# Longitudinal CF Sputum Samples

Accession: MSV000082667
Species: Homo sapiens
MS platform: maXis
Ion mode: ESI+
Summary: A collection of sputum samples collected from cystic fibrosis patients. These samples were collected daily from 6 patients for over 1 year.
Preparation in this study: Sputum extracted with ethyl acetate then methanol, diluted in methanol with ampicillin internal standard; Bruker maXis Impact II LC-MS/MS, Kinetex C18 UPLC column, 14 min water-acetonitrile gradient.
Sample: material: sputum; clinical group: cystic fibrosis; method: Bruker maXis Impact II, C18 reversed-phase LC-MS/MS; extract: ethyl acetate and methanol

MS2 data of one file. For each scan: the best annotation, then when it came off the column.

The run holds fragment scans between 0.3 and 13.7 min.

{"title": "F1", "selectedIonMz": 550.3855, "chargeState": "1+", "msms": [[84.0831, 1], [86.0974, 1], [86.1156, 1], [104.1062, 14, "C5H14NO+"], [105.1094, 3], [123.0793, 1], [123.1171, 1], [125.0001, 3], [163.0148, 2], [181.0234, 1], [184.0733, 100], [185.0775, 9], [258.1101, 4], [259.1116, 1], [365.1607, 1], [367.3191, 5, "C23H43O3+ (loss of C5H14NO4P)"], [368.3249, 1], [473.3089, 2], [532.3743, 3], [550.3841, 12, "C28H57NO7P+ precursor"]]}
ID: Lipid: LPC 20:1 (C28H56NO7P, [M+H]+). Retention 7.6 min.

{"title": "F2", "selectedIonMz": 480.3059, "chargeState": "1+", "msms": [[79.0549, 7, "C6H7+"], [81.0747, 8], [83.0846, 5, "C6H11+"], [93.0718, 8], [95.0828, 5], [97.0660, 7], [97.0913, 6], [101.0582, 7], [107.0831, 5], [109.0979, 5], [111.1149, 13], [123.0826, 5], [123.1145, 6], [135.0051, 5], [147.0807, 6, "C10H11O+"], [147.1195, 6], [149.1346, 12], [163.1475, 5, "C12H19+"], [208.0282, 4], [208.9826, 4], [247.2420, 9, "C18H31+"], [279.0777, 6], [306.2799, 7], [311.2518, 6], [337.2743, 33], [339.2873, 100, "C21H39O3+ (loss of C2H8NO4P)"], [340.2902, 19], [388.2908, 5]]}
ID: LPE 18:1, C23H46NO7P, [M+H]+; lysophosphatidylethanolamine by its class-specific fragments. Retention 6.3 min.

{"title": "F3", "selectedIonMz": 760.5838, "chargeState": "1+", "msms": [[136.0767, 9], [168.0664, 12], [184.0735, 92], [204.0826, 29], [274.0912, 63], [292.1102, 12], [325.1584, 9], [337.2752, 11, "C24H35N+•"], [338.2751, 9], [339.2894, 26, "C21H39O3+"], [343.2068, 13], [365.3004, 11], [366.1163, 13], [366.1392, 21], [367.1352, 9], [385.1887, 9], [407.2309, 11], [520.5126, 26], [521.5320, 10], [577.5132, 47], [578.5286, 12, "C40H68NO+ (loss of C2H15O7P)"], [605.3583, 9], [617.5873, 24, "C41H77O3+ (loss of CH6NO5P)"], [619.3525, 8], [619.6030, 8, "C41H79O3+ (loss of CH4NO5P)"], [657.2310, 11], [671.0326, 9], [760.5809, 100, "C42H83NO8P+ precursor"]]}
ID: [M+H]+ of PC 34:1, C42H82NO8P (rule-based lipid annotation). Retention 6.3 min.

{"title": "F4", "selectedIonMz": 480.3413, "chargeState": "1+", "msms": [[86.0974, 18], [95.0856, 1], [98.9834, 4], [104.1068, 50, "C5H14NO+"], [104.1373, 2], [105.1092, 4], [106.1105, 1], [121.1023, 1], [124.9997, 42, "C2H6O4P+"], [139.1330, 1], [153.1269, 1], [166.0565, 2], [181.0262, 27, "C5H10O5P+"], [182.0337, 3], [184.0722, 100], [184.1192, 1], [185.0759, 6], [240.0988, 28, "C8H19NO5P+"], [241.1018, 2], [284.2851, 1], [293.2930, 1], [308.2956, 3], [309.3025, 2], [339.2881, 20, "C21H39O3+ (loss of C3H12NO3P)"], [340.2892, 6], [439.2150, 1], [462.3342, 1], [480.3421, 55, "C24H51NO6P+ precursor"]]}
ID: Likely formula C24H50NO6P ([M+H]+, ion C24H51NO6P+). Likely class: Glycerophospholipids. Retention 7.0 min.

{"title": "F5", "selectedIonMz": 728.5564, "chargeState": "1+", "msms": [[95.0863, 6], [107.0848, 5, "C8H11+"], [109.1004, 5, "C8H13+"], [121.0984, 3], [123.1171, 4, "C9H15+"], [135.1140, 5], [149.1337, 3], [184.0720, 43], [185.0747, 4], [266.2835, 3], [279.2692, 6], [280.2658, 4], [294.3140, 7, "C20H40N+"], [306.2743, 5], [307.2983, 7, "C21H39O+"], [308.3010, 5], [337.2726, 100, "C21H37O3+"], [338.2781, 20], [339.2866, 74, "C21H39O3+"], [340.2917, 9], [361.2722, 10, "C23H37O3+"], [362.2757, 10], [363.2875, 8, "C23H39O3+"], [390.2831, 5], [392.2867, 13], [448.3185, 3], [587.5336, 5], [589.5503, 8]]}
ID: Lipid PE O-36:3 (C41H78NO7P, [M+H]+); chains and positions are not fixed. Retention 7.6 min.

{"title": "F6", "selectedIonMz": 464.3119, "chargeState": "1+", "msms": [[84.0821, 2], [95.0847, 3], [96.0829, 2], [98.9833, 3], [112.1103, 1], [135.1142, 1], [137.1332, 1], [142.0242, 1], [142.1579, 1], [155.0090, 9, "C3H8O5P+"], [173.0202, 1, "C3H10O6P+"], [281.1246, 1], [292.2988, 100, "C20H38N+ (loss of C3H9O6P)"], [292.3645, 1], [293.3015, 23], [310.3089, 32, "C20H40NO+ (loss of C3H7O5P)"], [311.3178, 4], [312.3220, 1], [390.2735, 7, "C20H41NO4P+ (loss of C3H6O2)"], [391.2786, 1], [446.3004, 3, "C23H45NO5P+ (loss of H2O)"], [447.2956, 1], [447.3290, 1], [464.3144, 5, "C23H47NO6P+ precursor"]]}
ID: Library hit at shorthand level: LPE O-18:2 | C23H46NO6P | [M+H]+. The chain is known only by its carbons and double bonds. Compound class: ether lysophosphatidylethanolamine. Retention 7.1 min.

{"title": "F7", "selectedIonMz": 786.6000, "chargeState": "1+", "msms": [[119.0845, 8, "C9H11+"], [129.1049, 3], [184.0727, 100], [185.0748, 8], [249.2577, 3], [263.2343, 3], [265.2522, 2], [267.2640, 3], [268.2647, 2], [269.2632, 2], [339.2841, 8], [341.2974, 3], [352.2842, 7, "C21H38NO3+"], [354.2968, 2], [415.2092, 5], [437.1906, 15], [438.1979, 3], [453.1559, 2], [454.1683, 3], [479.2636, 2], [603.5345, 16, "C39H71O4+ (loss of C5H14NO4P)"], [604.5336, 6], [605.5479, 97, "C39H73O4+ (loss of C5H12NO4P)"], [606.5601, 7, "C42H72NO+ (loss of C2H13O7P)"], [607.5465, 3], [632.4013, 2], [636.4288, 2], [786.5998, 4, "C44H85NO8P+ precursor"]]}
ID: PC 36:2, C44H84NO8P, [M+H]+; phosphatidylcholine by its class-specific fragments. Retention 6.1 min.

{"title": "F8", "selectedIonMz": 504.3076, "chargeState": "1+", "msms": [[80.0626, 7], [91.0522, 6], [91.0658, 9], [93.0800, 6], [95.0850, 15, "C7H11+"], [98.9821, 7], [99.0819, 6], [104.1092, 26], [105.0703, 7, "C8H9+"], [107.0854, 14, "C8H11+"], [109.1050, 7], [124.9971, 15], [131.0852, 13, "C10H11+"], [135.1124, 7], [158.1467, 6], [159.1134, 7], [184.0710, 27], [187.1451, 7], [213.1046, 6], [216.0641, 9, "C12H10NO3+"], [271.2475, 7], [287.1279, 7], [332.2953, 7], [340.3170, 7], [361.2750, 15], [363.2877, 100, "C23H39O3+ (loss of C2H8NO4P)"], [364.2859, 25], [412.9451, 6]]}
ID: Ion formula C25H47NO7P+; adduct and structure open. Likely class: Glycerophospholipids. Retention 6.7 min.

{"title": "F9", "selectedIonMz": 800.6531, "chargeState": "1+", "msms": [[121.0878, 4], [177.0913, 4], [184.0728, 100], [185.0748, 13], [215.0566, 4], [261.2192, 4], [309.1809, 4, "C14H30O5P+"], [336.1426, 4], [339.2905, 5], [366.1479, 5], [440.2932, 3], [441.2528, 3], [475.2168, 4], [475.2452, 5], [475.6790, 3], [481.2128, 3], [492.2526, 4], [605.5560, 4], [605.6007, 3], [615.5663, 4], [632.7935, 3], [657.5892, 5], [659.8646, 4], [693.2497, 4], [766.5068, 4], [793.6877, 5], [798.6348, 13], [800.6482, 7, "C46H91NO7P+ precursor"]]}
ID: [M+H]+ of PC O-38:2, C46H90NO7P (rule-based lipid annotation). Retention 6.7 min.

{"title": "F10", "selectedIonMz": 878.6964, "chargeState": "1+", "msms": [[98.0605, 3], [111.0774, 4], [184.0738, 100], [185.0758, 4], [186.0719, 3], [204.0722, 3], [244.0924, 3], [264.2737, 5], [398.2186, 3], [401.2051, 3], [407.2378, 3], [416.2341, 3], [431.2783, 4], [439.1904, 3], [530.3629, 4], [530.4026, 4], [531.3756, 3], [533.7333, 3], [590.3637, 3], [603.5309, 12, "C39H71O4+"], [604.5413, 9, "C35H75NO4P+"], [605.5457, 10, "C39H73O4+"], [626.2981, 3], [660.9377, 3], [701.3568, 3], [786.7996, 3], [876.7026, 4], [878.6908, 13, "C52H97NO7P+ precursor"]]}
ID: [M+H]+ of PC O-44:5, C52H96NO7P (rule-based lipid annotation). Retention 7.1 min.

{"title": "F11", "selectedIonMz": 518.3207, "chargeState": "1+", "msms": [[85.0975, 2], [86.0947, 4], [104.1068, 23, "C5H14NO+"], [105.1128, 2], [124.9968, 2], [146.9830, 13, "C4H4O4P+"], [164.9966, 3], [172.9567, 2], [184.0368, 2], [184.0706, 4], [185.0758, 3], [194.9906, 2], [203.0526, 3], [216.9732, 4], [228.9721, 2], [239.2400, 3], [275.2614, 2], [313.2724, 17, "C19H37O3+"], [314.2784, 9], [339.2272, 2], [415.2182, 7], [459.2465, 100, "C21H41NaO7P+ (loss of C3H9N)"], [460.2492, 30], [461.2599, 3], [462.2463, 2], [479.3265, 2], [480.3426, 2], [518.3236, 8, "C24H50NNaO7P+ precursor"]]}
ID: Lipid LPC 16:0 (C24H50NO7P, [M+Na]+); chains and positions are not fixed. Retention 6.8 min.

{"title": "F12", "selectedIonMz": 963.6396, "chargeState": "1+", "msms": [[216.0592, 1], [310.3117, 2], [341.3032, 32, "C21H41O3+"], [342.3062, 8], [421.2650, 3], [464.3123, 18], [465.3135, 5], [482.3222, 100, "C23H49NO7P+"], [483.3264, 27], [484.3264, 5]]}
ID: Ion formula C46H97N2O14P2+; adduct and structure open. Likely class: Glycerophospholipids. Retention 7.4 min.

{"title": "F13", "selectedIonMz": 524.2957, "chargeState": "1+", "msms": [[86.0964, 4], [88.0408, 3], [97.0848, 4], [104.1059, 4], [106.0496, 6, "C3H8NO3+"], [124.9977, 8], [135.1153, 5], [139.1144, 3], [140.0702, 8, "C7H10NO2+"], [155.0103, 9, "C3H8O5P+"], [173.0223, 7], [175.0318, 4], [184.0726, 100], [185.0785, 3], [192.1878, 6], [193.0768, 5], [234.9964, 4], [247.2370, 3], [271.1123, 3], [335.0228, 4], [339.2892, 49, "C21H39O3+ (loss of C3H8NO6P)"], [340.2943, 16], [341.3040, 4], [349.2407, 4], [352.2846, 9, "C21H38NO3+ (loss of C3H9O6P)"], [419.2568, 4], [463.2198, 12], [522.3520, 4]]}
ID: Lipid LPS 18:1 (C24H46NO9P, [M+H]+); chains and positions are not fixed. Retention 6.9 min.

{"title": "F14", "selectedIonMz": 907.5761, "chargeState": "1+", "msms": [[136.0771, 6], [160.1236, 3], [164.1500, 3], [169.1205, 3], [184.0701, 10], [207.0732, 3], [216.0612, 3], [217.1023, 4], [221.1348, 3], [313.2724, 56, "C19H37O3+"], [314.1424, 3], [314.2756, 15], [393.2466, 5], [436.2804, 40, "C21H43NO6P+"], [437.2764, 4], [454.2891, 100], [455.2945, 13], [456.2983, 4], [476.2679, 3], [575.4947, 3], [593.7841, 3], [627.5294, 6], [628.5478, 5, "C37H74NO6+"], [629.5432, 16, "C36H73N2O6+"], [630.5477, 4], [732.4350, 3], [761.8959, 3], [861.4599, 3]]}
ID: Ion formula C42H89N2O14P2+; adduct and structure open. Likely class: Glycerophospholipids. Retention 6.8 min.

{"title": "F15", "selectedIonMz": 572.3682, "chargeState": "1+", "msms": [[95.0849, 5, "C7H11+"], [104.1072, 23, "C5H14NO+"], [123.0811, 7], [125.0210, 4], [129.1033, 5], [131.0709, 4], [138.0700, 4], [140.0682, 5], [147.1174, 6], [182.0908, 4], [184.0735, 100], [185.0758, 12], [195.1187, 6], [201.0914, 5], [205.1021, 4], [209.0850, 4], [258.1124, 5, "C15H16NO3+"], [313.1701, 4], [365.2251, 4], [367.0833, 5], [371.0853, 6], [479.1683, 4], [483.2443, 5], [495.2946, 5], [511.3998, 4], [554.3276, 5], [556.4041, 6], [572.3719, 25, "C30H55NO7P+ precursor"]]}
ID: Lipid: LPC 22:4 (C30H54NO7P, [M+H]+). Retention 7.1 min.

{"title": "F16", "selectedIonMz": 728.5566, "chargeState": "1+", "msms": [[107.0826, 5], [109.1010, 4, "C8H13+"], [123.1162, 4, "C9H15+"], [149.1343, 7], [184.0716, 12], [247.2406, 4], [263.2340, 8], [266.2858, 4], [279.2659, 6, "C19H35O+"], [294.3159, 4], [306.2800, 4], [307.2941, 13], [308.3000, 4], [312.3198, 5], [337.2729, 100, "C21H37O3+"], [338.2754, 21], [339.2874, 84, "C21H39O3+"], [340.2949, 10], [361.2729, 13, "C23H37O3+"], [362.2776, 6], [363.2892, 6, "C23H39O3+"], [364.2622, 5, "C25H34NO+"], [365.2605, 4], [390.2839, 5], [392.2921, 14], [587.5353, 9, "C39H71O3+ (loss of C2H8NO4P)"], [589.5533, 9, "C39H73O3+ (loss of C2H6NO4P)"], [590.5502, 4]]}
ID: Ion formula C41H79NO7P+; adduct and structure open. Likely class: Glycerophospholipids. Retention 7.1 min.

{"title": "F17", "selectedIonMz": 972.7316, "chargeState": "1+", "msms": [[93.0455, 5], [199.0753, 5, "C13H11O2+"], [264.2669, 54, "C18H34N+"], [265.2689, 16], [282.2768, 10, "C18H36NO+"], [283.2807, 5], [309.2569, 5, "C23H33+"], [490.2391, 5], [532.7645, 6], [544.3309, 9, "C24H50NO12+"], [549.0531, 5], [580.3505, 6], [611.1406, 5], [612.5999, 22], [613.6125, 14, "C39H81O4+"], [628.5977, 8], [630.6166, 100, "C42H80NO2+"], [631.6194, 58], [631.6987, 8], [632.6310, 23, "C42H82NO2+"], [810.5807, 5], [850.4524, 6], [913.4927, 5], [921.0274, 7], [954.7267, 20], [955.7319, 19, "C54H101NO12+•"], [956.7402, 9], [957.7253, 5]]}
ID: Likely formula C54H101NO13 ([M+H]+, ion C54H102NO13+). Likely class: Sphingolipids. Retention 6.4 min.
